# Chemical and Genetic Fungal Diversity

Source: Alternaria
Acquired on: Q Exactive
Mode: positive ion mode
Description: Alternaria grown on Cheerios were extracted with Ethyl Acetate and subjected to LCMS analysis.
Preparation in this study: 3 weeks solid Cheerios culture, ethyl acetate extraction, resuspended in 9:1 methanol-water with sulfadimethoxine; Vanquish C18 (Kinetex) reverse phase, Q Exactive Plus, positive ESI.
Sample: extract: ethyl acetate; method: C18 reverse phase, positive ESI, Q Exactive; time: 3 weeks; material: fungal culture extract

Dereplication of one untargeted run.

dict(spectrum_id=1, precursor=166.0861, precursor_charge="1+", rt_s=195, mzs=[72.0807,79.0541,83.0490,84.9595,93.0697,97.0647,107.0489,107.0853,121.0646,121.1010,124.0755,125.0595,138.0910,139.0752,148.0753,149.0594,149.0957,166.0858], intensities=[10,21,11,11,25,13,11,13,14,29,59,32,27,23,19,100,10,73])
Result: Ion formula C9H12NO2+; adduct and structure open. (p = 0.98).
Peaks:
166.0858 precursor
149.0594 C9H9O2+
148.0753 C9H10NO+
139.0752 C8H11O2+
138.0910 C8H12NO+
125.0595 C7H9O2+
124.0755 C7H10NO+
121.0646 C8H9O+
107.0853 C8H11+
107.0489 C7H7O+
97.0647 C6H9O+
93.0697 C7H9+
83.0490 C5H7O+
79.0541 C6H7+

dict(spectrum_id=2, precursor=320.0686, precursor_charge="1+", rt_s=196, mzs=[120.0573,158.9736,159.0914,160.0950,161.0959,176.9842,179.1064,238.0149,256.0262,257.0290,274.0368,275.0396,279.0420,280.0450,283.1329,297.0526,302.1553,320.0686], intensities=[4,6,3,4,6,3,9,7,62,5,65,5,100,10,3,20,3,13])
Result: Unassigned.

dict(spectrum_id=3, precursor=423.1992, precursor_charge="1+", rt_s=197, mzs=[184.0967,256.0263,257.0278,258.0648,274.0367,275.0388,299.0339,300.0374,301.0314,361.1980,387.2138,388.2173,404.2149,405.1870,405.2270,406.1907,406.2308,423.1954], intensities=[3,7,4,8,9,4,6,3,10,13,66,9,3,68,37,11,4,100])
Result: Unassigned.

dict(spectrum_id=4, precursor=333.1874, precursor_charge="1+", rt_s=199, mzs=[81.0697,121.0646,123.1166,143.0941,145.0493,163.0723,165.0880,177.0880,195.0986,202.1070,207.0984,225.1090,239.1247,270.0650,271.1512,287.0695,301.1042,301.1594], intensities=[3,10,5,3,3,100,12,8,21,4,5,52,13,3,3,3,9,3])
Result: C12H25N6O5+; most likely C12H24N6O5 as [M+H]+. No structure assigned. (p = 0.96).
Peaks:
239.1247 C9H15N6O2+
202.1070 C9H16NO4+
177.0880 C7H9N6+
165.0880 C6H9N6+
163.0723 C6H7N6+
121.0646 C8H9O+
Chance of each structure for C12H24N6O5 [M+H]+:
COCN(COC)c1nc(NCO)nc(N(COC)COC)n1 47%
COCNc1nc(N(CO)COC)nc(N(COC)COC)n1 30%
other 23%

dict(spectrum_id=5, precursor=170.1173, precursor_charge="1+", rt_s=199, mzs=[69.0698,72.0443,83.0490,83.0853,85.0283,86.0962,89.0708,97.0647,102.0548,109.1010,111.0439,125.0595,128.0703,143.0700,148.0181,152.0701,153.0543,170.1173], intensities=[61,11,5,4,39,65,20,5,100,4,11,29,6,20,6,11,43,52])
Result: Ion formula C9H16NO2+; adduct and structure open. (p = 0.99).
Peaks:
170.1173 precursor
128.0703 C6H10NO2+
125.0595 C7H9O2+
111.0439 C6H7O2+
109.1010 C8H13+
102.0548 C4H8NO2+
97.0647 C6H9O+
86.0962 C5H12N+
85.0283 C4H5O2+
83.0853 C6H11+
83.0490 C5H7O+
72.0443 C3H6NO+
69.0698 C5H9+

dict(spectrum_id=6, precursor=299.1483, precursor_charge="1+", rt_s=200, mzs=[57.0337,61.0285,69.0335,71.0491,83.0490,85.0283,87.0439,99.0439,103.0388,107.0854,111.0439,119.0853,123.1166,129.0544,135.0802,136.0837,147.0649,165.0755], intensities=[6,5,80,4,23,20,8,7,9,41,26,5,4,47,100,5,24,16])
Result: C15H23O6+; most likely C15H22O6 as [M+H]+. No structure assigned. (p = 0.98).
Peaks:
165.0755 C6H13O5+
147.0649 C6H11O4+
135.0802 C9H11O+
129.0544 C6H9O3+
119.0853 C9H11+
111.0439 C6H7O2+
107.0854 C8H11+
103.0388 C4H7O3+
99.0439 C5H7O2+
87.0439 C4H7O2+
85.0283 C4H5O2+
83.0490 C5H7O+
71.0491 C4H7O+
69.0335 C4H5O+
61.0285 C2H5O2+
57.0337 C3H5O+
Chance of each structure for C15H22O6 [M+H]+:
Cc1ccc(C2OCC(O)C(C(O)C(O)CO)O2)cc1C 14%
Cc1ccc(C2OC(CO)C(O)C(C(O)CO)O2)cc1C 11%
Cc1ccc(C2OCC(O)C(C(O)C(O)CO)O2)c(C)c1 5%
other 70%

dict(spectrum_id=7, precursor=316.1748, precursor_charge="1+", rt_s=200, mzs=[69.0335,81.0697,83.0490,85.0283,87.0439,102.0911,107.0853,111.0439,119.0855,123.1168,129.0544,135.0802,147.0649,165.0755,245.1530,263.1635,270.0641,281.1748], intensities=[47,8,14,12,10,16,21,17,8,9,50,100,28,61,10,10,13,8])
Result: C15H26NO6+; most likely C15H22O6 as [M+NH4]+. No structure assigned. (p = 0.97).
Peaks:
165.0755 C6H13O5+
147.0649 C6H11O4+
135.0802 C9H11O+
129.0544 C6H9O3+
123.1168 C9H15+
119.0855 C9H11+
111.0439 C6H7O2+
107.0853 C8H11+
87.0439 C4H7O2+
85.0283 C4H5O2+
83.0490 C5H7O+
81.0697 C6H9+
69.0335 C4H5O+

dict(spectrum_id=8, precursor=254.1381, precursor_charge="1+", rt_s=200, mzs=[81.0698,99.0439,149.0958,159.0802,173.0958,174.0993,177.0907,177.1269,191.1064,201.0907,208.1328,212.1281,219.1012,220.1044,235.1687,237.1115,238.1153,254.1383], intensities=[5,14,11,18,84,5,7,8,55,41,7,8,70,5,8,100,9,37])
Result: C13H20NO4+; most likely C13H16O4 as [M+NH4]+. No structure assigned. (p = 0.98).
Peaks:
254.1383 precursor
237.1115 C13H17O4+
219.1012 C13H15O3+
212.1281 C11H18NO3+
208.1328 C12H18NO2+
201.0907 C13H13O2+
191.1064 C12H15O2+
177.1269 C12H17O+
177.0907 C11H13O2+
173.0958 C12H13O+
159.0802 C11H11O+
149.0958 C10H13O+
99.0439 C5H7O2+
81.0698 C6H9+

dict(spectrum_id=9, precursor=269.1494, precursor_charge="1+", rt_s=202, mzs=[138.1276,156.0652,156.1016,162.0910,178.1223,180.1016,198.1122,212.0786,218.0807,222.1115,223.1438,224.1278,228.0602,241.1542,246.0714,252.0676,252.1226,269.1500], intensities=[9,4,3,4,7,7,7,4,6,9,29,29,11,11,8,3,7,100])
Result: Best ion formula, uncertain: C13H21N2O4+. (p = 0.77).
Peaks:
269.1500 precursor
252.1226 C13H18NO4+
241.1542 C12H21N2O3+
224.1278 C12H18NO3+
223.1438 C12H19N2O2+
222.1115 C12H16NO3+
212.0786 C9H12N2O4+•
198.1122 C10H16NO3+
180.1016 C10H14NO2+
178.1223 C11H16NO+
162.0910 C10H12NO+
156.1016 C8H14NO2+
156.0652 C7H10NO3+
138.1276 C9H16N+

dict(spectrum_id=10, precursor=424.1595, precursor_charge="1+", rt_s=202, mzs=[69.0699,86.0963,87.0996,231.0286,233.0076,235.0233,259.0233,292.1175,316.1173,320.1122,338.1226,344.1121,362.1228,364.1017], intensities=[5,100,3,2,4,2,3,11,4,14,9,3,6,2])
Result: C20H26NO9+; most likely C20H25NO9 as [M+H]+. No structure assigned. (p = 0.95).
Peaks:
362.1228 C18H20NO7+
338.1226 C16H20NO7+
320.1122 C16H18NO6+
292.1175 C15H18NO5+
86.0963 C5H12N+
69.0699 C5H9+

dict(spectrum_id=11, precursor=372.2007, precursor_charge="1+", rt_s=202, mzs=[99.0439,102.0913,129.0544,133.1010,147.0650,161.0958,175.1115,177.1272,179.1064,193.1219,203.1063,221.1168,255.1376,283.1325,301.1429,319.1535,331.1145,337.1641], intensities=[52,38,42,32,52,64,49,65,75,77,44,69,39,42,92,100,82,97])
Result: Ion formula C18H30NO7+; adduct and structure open. (p = 1.00).
Peaks:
337.1641 C18H25O6+
319.1535 C18H23O5+
301.1429 C18H21O4+
283.1325 C18H19O3+
255.1376 C17H19O2+
221.1168 C13H17O3+
203.1063 C13H15O2+
193.1219 C12H17O2+
179.1064 C11H15O2+
177.1272 C12H17O+
175.1115 C12H15O+
161.0958 C11H13O+
147.0650 C6H11O4+
133.1010 C10H13+
129.0544 C6H9O3+
99.0439 C5H7O2+

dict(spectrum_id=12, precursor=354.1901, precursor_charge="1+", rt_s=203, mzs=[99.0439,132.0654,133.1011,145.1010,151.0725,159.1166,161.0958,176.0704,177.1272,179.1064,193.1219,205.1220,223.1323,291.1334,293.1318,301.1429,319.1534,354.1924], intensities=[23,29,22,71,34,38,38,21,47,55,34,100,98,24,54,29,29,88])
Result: Ion formula C18H28NO6+; adduct and structure open. (p = 0.94).
Peaks:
354.1924 precursor
319.1534 C18H23O5+
301.1429 C18H21O4+
223.1323 C13H19O3+
205.1220 C13H17O2+
193.1219 C12H17O2+
179.1064 C11H15O2+
177.1272 C12H17O+
176.0704 C10H10NO2+
161.0958 C11H13O+
159.1166 C12H15+
145.1010 C11H13+
133.1011 C10H13+
132.0654 C5H10NO3+
99.0439 C5H7O2+

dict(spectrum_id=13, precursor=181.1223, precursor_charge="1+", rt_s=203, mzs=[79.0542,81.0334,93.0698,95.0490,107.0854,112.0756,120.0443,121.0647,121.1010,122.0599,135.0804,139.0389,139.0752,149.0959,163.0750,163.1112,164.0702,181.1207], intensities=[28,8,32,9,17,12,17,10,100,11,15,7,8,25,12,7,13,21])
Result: Ion formula C11H17O2+; adduct and structure open. (p = 1.00).
Peaks:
181.1207 precursor
163.1112 C11H15O+
149.0959 C10H13O+
139.0752 C8H11O2+
135.0804 C9H11O+
121.0647 C8H9O+
107.0854 C8H11+
95.0490 C6H7O+
93.0698 C7H9+
81.0334 C5H5O+
79.0542 C6H7+

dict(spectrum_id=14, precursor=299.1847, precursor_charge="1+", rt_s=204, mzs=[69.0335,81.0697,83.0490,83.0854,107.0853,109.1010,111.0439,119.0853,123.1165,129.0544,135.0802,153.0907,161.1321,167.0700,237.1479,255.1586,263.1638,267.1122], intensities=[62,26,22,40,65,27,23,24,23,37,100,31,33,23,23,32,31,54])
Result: Ion formula C16H27O5+; adduct and structure open. (p = 0.99).
Peaks:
263.1638 C16H23O3+
255.1586 C14H23O4+
237.1479 C14H21O3+
167.0700 C9H11O3+
161.1321 C12H17+
153.0907 C9H13O2+
135.0802 C9H11O+
129.0544 C6H9O3+
123.1165 C9H15+
119.0853 C9H11+
111.0439 C6H7O2+
109.1010 C8H13+
107.0853 C8H11+
83.0854 C6H11+
83.0490 C5H7O+
81.0697 C6H9+
69.0335 C4H5O+

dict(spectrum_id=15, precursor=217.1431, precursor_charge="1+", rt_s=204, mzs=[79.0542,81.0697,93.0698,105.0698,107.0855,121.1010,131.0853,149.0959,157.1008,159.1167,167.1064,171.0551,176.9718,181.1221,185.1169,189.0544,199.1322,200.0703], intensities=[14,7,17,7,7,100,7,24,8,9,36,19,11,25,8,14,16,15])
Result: C11H21O4+; most likely C11H20O4 as [M+H]+. No structure assigned. (p = 0.93).
Peaks:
199.1322 C11H19O3+
185.1169 C10H17O3+
181.1221 C11H17O2+
167.1064 C10H15O2+
149.0959 C10H13O+
131.0853 C10H11+
107.0855 C8H11+
105.0698 C8H9+
93.0698 C7H9+
81.0697 C6H9+
79.0542 C6H7+

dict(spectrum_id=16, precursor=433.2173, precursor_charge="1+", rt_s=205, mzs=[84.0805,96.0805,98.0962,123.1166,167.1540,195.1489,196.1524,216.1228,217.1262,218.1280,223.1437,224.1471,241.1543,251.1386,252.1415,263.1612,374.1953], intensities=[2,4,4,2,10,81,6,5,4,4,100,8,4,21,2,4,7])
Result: No annotation.

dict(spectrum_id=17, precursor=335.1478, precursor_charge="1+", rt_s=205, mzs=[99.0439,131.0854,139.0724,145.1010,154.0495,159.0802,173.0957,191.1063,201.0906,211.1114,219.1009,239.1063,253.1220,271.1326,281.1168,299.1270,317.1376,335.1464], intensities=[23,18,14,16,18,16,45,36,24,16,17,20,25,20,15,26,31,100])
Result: Best ion formula, uncertain: C18H23O6+. (p = 0.59).
Peaks:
335.1464 precursor
317.1376 C18H21O5+
299.1270 C18H19O4+
281.1168 C18H17O3+
271.1326 C17H19O3+
253.1220 C17H17O2+
239.1063 C16H15O2+
219.1009 C13H15O3+
211.1114 C15H15O+
201.0906 C13H13O2+
191.1063 C12H15O2+
173.0957 C12H13O+
159.0802 C11H11O+
145.1010 C11H13+
131.0854 C10H11+
99.0439 C5H7O2+

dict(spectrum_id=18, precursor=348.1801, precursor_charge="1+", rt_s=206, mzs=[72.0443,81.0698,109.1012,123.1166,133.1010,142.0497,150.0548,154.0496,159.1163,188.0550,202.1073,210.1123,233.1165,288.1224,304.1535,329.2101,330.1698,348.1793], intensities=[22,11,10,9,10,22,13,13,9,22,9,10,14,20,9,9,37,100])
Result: C19H26NO5+; most likely C19H25NO5 as [M+H]+. No structure assigned. (p = 0.81).
Peaks:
348.1793 precursor
330.1698 C19H24NO4+
304.1535 C17H22NO4+
288.1224 C16H18NO4+
233.1165 C14H17O3+
210.1123 C11H16NO3+
202.1073 C9H16NO4+
188.0550 C7H10NO5+
159.1163 C12H15+
154.0496 C7H8NO3+
150.0548 C8H8NO2+
142.0497 C6H8NO3+
133.1010 C10H13+
123.1166 C9H15+
109.1012 C8H13+
81.0698 C6H9+
72.0443 C3H6NO+

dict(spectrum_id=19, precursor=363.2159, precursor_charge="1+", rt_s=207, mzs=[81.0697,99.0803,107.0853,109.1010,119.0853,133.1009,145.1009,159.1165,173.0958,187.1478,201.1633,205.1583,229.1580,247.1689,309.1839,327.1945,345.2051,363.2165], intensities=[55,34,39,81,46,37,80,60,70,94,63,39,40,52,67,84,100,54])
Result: Ion formula C21H31O5+; adduct and structure open. (p = 1.00).
Peaks:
363.2165 precursor
345.2051 C21H29O4+
327.1945 C21H27O3+
309.1839 C21H25O2+
247.1689 C16H23O2+
229.1580 C16H21O+
205.1583 C14H21O+
201.1633 C15H21+
187.1478 C14H19+
173.0958 C12H13O+
159.1165 C12H15+
145.1009 C11H13+
133.1009 C10H13+
119.0853 C9H11+
109.1010 C8H13+
107.0853 C8H11+
99.0803 C6H11O+
81.0697 C6H9+

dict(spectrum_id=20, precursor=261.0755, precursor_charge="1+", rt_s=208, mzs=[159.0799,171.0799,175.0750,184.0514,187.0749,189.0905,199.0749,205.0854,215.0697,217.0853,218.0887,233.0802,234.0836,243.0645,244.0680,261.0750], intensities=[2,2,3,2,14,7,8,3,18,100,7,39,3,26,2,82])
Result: Ion formula C14H13O5+; adduct and structure open. (p = 1.00).
Peaks:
261.0750 precursor
243.0645 C14H11O4+
233.0802 C13H13O4+
217.0853 C13H13O3+
215.0697 C13H11O3+
199.0749 C13H11O2+
189.0905 C12H13O2+
187.0749 C12H11O2+

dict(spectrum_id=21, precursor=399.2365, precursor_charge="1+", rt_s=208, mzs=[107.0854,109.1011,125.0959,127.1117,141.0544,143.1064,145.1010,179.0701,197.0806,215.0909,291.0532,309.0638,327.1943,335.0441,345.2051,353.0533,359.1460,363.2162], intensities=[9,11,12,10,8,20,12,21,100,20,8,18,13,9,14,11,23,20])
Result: C21H35O7+; most likely C21H34O7 as [M+H]+. No structure assigned. (p = 0.96).
Peaks:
363.2162 C21H31O5+
345.2051 C21H29O4+
327.1943 C21H27O3+
215.0909 C10H15O5+
197.0806 C10H13O4+
179.0701 C10H11O3+
145.1010 C11H13+
143.1064 C8H15O2+
141.0544 C7H9O3+
127.1117 C8H15O+
125.0959 C8H13O+
109.1011 C8H13+
107.0854 C8H11+

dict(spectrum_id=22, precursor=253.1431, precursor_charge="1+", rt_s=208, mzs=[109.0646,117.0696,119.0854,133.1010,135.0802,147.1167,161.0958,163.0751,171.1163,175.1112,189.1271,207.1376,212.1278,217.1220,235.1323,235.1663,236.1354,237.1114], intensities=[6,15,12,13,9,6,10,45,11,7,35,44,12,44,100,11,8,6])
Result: C14H21O4+; most likely C14H20O4 as [M+H]+. No structure assigned. (p = 0.97).
Peaks:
237.1114 C13H17O4+
235.1323 C14H19O3+
217.1220 C14H17O2+
207.1376 C13H19O2+
189.1271 C13H17O+
175.1112 C12H15O+
171.1163 C13H15+
163.0751 C10H11O2+
161.0958 C11H13O+
147.1167 C11H15+
135.0802 C9H11O+
133.1010 C10H13+
119.0854 C9H11+
117.0696 C9H9+
109.0646 C7H9O+

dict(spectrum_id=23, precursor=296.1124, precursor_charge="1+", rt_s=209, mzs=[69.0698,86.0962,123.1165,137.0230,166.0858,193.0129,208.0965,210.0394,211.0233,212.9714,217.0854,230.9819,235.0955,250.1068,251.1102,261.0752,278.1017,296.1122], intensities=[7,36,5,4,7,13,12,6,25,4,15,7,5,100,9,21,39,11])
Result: C14H18NO6+; most likely C14H17NO6 as [M+H]+. No structure assigned. (p = 0.89).
Peaks:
296.1122 precursor
278.1017 C14H16NO5+
261.0752 C14H13O5+
250.1068 C13H16NO4+
235.0955 C13H15O4+
217.0854 C13H13O3+
211.0233 C9H7O6+
210.0394 C9H8NO5+
208.0965 C11H14NO3+
193.0129 C9H5O5+
166.0858 C9H12NO2+
137.0230 C7H5O3+
123.1165 C9H15+
86.0962 C5H12N+
69.0698 C5H9+

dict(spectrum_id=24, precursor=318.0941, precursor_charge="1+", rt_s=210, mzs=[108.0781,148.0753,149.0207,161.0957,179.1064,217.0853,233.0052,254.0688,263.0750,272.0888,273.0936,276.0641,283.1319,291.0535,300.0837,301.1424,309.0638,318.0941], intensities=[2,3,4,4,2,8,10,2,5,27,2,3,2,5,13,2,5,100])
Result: C14H17NNaO6+; most likely C14H17NO6 as [M+Na]+. No structure assigned. (p = 0.94).
Peaks:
318.0941 precursor
300.0837 C14H15NNaO5+
272.0888 C13H15NNaO4+
263.0750 C11H14NNaO5+•
233.0052 C9H6NaO6+
217.0853 C13H13O3+
179.1064 C11H15O2+
161.0957 C11H13O+
149.0207 C6H6NaO3+
148.0753 C9H10NO+
108.0781 C5H11NNa+

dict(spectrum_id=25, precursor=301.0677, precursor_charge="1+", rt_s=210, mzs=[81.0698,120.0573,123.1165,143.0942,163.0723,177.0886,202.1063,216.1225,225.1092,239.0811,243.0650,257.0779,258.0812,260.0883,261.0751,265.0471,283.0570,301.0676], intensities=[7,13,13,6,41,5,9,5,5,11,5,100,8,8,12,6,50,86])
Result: C14H14NaO6+; most likely C14H14O6 as [M+Na]+. No structure assigned. (p = 0.90).
Peaks:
301.0676 precursor
283.0570 C14H12NaO5+
261.0751 C14H13O5+
257.0779 C13H14NaO4+
243.0650 C14H11O4+
120.0573 C8H8O+•
81.0698 C6H9+

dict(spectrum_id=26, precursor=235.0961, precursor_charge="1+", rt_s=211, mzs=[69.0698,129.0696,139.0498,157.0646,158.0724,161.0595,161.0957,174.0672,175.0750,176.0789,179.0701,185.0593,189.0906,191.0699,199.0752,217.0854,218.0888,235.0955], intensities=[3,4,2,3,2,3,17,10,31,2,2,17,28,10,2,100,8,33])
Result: C13H15O4+; most likely C13H14O4 as [M+H]+. No structure assigned. (p = 0.94).
Peaks:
235.0955 precursor
217.0854 C13H13O3+
191.0699 C11H11O3+
189.0906 C12H13O2+
185.0593 C12H9O2+
175.0750 C11H11O2+
161.0957 C11H13O+

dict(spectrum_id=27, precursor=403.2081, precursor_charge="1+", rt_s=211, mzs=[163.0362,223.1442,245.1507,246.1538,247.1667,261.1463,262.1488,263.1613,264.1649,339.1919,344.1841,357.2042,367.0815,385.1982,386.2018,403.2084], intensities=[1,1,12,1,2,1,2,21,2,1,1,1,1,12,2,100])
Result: C21H32NaO6+; most likely C21H32O6 as [M+Na]+. No structure assigned. (p = 0.94).
Peaks:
403.2084 precursor
385.1982 C21H30NaO5+
357.2042 C20H30NaO4+
263.1613 C14H24NaO3+
261.1463 C14H22NaO3+
247.1667 C14H24NaO2+
245.1507 C14H22NaO2+
163.0362 C7H8NaO3+

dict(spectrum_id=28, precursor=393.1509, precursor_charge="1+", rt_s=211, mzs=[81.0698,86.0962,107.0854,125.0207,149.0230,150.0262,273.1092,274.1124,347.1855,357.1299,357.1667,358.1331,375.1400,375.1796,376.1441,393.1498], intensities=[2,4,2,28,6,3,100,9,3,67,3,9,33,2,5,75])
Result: C18H26NaO8+; most likely C18H26O8 as [M+Na]+. No structure assigned. (p = 0.99).
Peaks:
393.1498 precursor
375.1400 C18H24NaO7+
273.1092 C14H18NaO4+
149.0230 C8H5O3+
125.0207 C4H6NaO3+

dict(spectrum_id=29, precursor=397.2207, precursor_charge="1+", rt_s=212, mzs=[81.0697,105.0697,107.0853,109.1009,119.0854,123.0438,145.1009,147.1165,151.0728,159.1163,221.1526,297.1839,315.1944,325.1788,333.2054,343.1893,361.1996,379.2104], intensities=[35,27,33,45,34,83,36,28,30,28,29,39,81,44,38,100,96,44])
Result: Unassigned.
